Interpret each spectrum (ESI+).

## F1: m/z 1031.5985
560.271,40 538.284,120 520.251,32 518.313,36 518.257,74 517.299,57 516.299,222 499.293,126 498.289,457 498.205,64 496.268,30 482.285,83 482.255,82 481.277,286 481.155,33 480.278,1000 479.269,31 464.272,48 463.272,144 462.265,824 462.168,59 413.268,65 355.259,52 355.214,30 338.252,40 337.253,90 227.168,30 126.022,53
Peaks explained: 355.259 C19H35N2O4+, 126.022 C2H8NO3S+. The ion is C52H91N2O14S2+. Likely class: Steroids and steroid derivatives. tR 4.3 min.

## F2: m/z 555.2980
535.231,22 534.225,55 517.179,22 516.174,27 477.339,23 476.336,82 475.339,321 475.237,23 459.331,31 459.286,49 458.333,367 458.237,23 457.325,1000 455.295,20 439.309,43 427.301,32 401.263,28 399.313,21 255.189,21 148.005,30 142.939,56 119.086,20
Likely formula C27H48O8S ([M+Na]+, ion C27H48NaO8S+). tR 4.9 min.
Possible structures for C27H48O8S [M+Na]+ (probability): CC(CO)C(CCC(C)C1CCC2C3C(O)CC4CC(O)CCC4(C)C3CC(O)C12C)OS(=O)(=O)O (in silico): 0.07; CC(CCCC(CO)CO)C1CCC2C3C(O)CC4CC(OS(=O)(=O)O)CCC4(C)C3CC(O)C12C: 0.03; not listed: 0.90

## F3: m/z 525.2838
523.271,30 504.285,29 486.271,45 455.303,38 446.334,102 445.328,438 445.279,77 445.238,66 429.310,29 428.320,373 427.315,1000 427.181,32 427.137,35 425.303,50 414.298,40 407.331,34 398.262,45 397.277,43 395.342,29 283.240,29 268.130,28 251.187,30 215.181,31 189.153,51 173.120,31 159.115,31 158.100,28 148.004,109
Likely formula C26H46O7S ([M+Na]+, ion C26H46NaO7S+). Likely class: Steroids and steroid derivatives. tR 5.2 min.

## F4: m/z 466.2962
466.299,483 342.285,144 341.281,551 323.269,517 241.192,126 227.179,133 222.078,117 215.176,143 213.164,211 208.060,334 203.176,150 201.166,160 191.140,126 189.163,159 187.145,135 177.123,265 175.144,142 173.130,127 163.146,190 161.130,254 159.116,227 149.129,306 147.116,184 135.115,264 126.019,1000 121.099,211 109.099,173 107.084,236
The ion is C26H44NO4S+. Likely class: Steroids and steroid derivatives. tR 5.3 min.

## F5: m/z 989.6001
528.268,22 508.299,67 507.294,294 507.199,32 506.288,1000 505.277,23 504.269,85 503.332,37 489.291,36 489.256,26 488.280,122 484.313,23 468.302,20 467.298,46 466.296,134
The ion is C52H90N2NaO10S2+. Likely class: Steroids and steroid derivatives. tR 5.3 min.
Possible structures for C26H45NO5S [2M+Na]+ (probability): Taurolithocholic acid, CC(CCC(=O)NCCS(=O)(=O)O)C1CCC2C3CCC4CC(O)CCC4(C)C3CCC12C: 0.30; CC(CCC(=O)NCCS(=O)(=O)O)C1CCC2C3CCC4CC(O)CCC4(C)C3CC(C)C12: 0.04; CC(CCC(=O)NCCS(=O)(=O)O)C1CCC2C3C(O)CC4CCCCC4(C)C3CCC12C: 0.04; not listed: 0.62

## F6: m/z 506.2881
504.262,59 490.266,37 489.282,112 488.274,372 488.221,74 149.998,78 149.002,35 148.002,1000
The ion is C26H45NNaO5S+. Likely class: Steroids and steroid derivatives. tR 5.4 min.

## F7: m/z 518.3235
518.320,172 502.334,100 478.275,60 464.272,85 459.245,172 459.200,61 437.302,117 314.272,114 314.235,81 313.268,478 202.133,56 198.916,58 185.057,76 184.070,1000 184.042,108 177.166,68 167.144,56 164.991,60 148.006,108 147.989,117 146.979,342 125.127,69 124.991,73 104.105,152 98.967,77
The ion is C24H50NNaO7P+. Likely class: Glycerophospholipids. tR 5.8 min.

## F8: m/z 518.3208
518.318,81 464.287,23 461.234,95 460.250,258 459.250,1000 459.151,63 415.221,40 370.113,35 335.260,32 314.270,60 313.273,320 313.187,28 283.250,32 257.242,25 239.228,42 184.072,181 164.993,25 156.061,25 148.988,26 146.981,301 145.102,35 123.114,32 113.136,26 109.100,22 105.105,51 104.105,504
Fragments: 459.250 C21H41NaO7P+, 415.221 C19H37NaO6P+, 314.270 C18H36NO3+, 313.273 C19H37O3+, 146.981 C2H5NaO4P+. Lipid LPC 16:0 (C24H50NO7P, [M+Na]+); chains and positions are not fixed. tR 5.9 min.

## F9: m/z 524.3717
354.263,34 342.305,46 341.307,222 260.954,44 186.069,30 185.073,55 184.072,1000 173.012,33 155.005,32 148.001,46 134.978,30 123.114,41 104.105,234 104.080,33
The ion is C26H55NO7P+. Likely class: Glycerophospholipids. tR 6.6 min.

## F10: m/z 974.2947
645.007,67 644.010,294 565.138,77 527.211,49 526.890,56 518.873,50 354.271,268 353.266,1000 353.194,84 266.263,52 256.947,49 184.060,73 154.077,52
No confident match or formula. tR 7.2 min.

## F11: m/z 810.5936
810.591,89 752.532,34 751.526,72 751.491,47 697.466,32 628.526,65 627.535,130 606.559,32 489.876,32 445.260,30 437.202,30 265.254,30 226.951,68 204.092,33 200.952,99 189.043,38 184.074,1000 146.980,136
The ion is C44H86NNaO8P+. Likely class: Glycerophospholipids. tR 7.5 min.

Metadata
Source given for the study: animalia
Instrument: maXis
Preparation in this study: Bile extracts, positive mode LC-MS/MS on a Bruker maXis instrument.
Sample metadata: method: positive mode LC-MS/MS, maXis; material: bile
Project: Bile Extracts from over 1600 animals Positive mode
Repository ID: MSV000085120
